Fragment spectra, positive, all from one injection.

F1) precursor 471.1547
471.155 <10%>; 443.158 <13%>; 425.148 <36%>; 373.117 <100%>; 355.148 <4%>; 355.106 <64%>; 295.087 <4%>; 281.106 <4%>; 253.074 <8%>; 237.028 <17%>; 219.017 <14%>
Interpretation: Not annotated. RT = 4.3 min

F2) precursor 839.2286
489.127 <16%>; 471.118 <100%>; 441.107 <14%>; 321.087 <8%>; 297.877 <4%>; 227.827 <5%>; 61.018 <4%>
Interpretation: Not annotated. RT = 3.8 min

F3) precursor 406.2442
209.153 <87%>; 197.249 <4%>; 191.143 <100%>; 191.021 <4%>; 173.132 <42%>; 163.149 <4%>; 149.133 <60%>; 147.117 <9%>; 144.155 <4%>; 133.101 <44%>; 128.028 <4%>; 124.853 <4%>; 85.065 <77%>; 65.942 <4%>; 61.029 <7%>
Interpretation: Likely formula C19H32O8 ([M+NH4]+, ion C19H36NO8+). RT = 4.1 min.
Assigned peaks: 61.029: C2H5O2+; 85.065: C5H9O+; 133.101: C10H13+; 147.117: C11H15+; 149.133: C11H17+; 173.132: C13H17+; 191.143: C13H19O+; 209.153: C13H21O2+

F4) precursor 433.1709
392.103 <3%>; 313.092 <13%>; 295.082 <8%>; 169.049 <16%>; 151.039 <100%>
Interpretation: Best ion formula, uncertain: C19H29O11+. This ion alone may not settle the call. RT = 3.8 min.
Assigned peaks: 151.039: C8H7O3+; 169.049: C8H9O4+; 313.092: C14H17O8+

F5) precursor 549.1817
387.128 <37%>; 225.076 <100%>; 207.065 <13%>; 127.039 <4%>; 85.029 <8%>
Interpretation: The ion is C23H33O15+. RT = 4.2 min.
Assigned peaks: 85.029: C4H5O2+; 207.065: C11H11O4+; 225.076: C11H13O5+; 387.128: C17H23O10+

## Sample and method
Organism: Haworthia cooperi
Acquired on: Orbitrap Fusion
Study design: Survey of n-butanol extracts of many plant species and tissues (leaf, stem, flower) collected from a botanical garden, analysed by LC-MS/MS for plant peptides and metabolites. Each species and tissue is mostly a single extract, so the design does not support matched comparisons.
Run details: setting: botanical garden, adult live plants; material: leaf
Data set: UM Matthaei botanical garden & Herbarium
Tags: Plant peptides
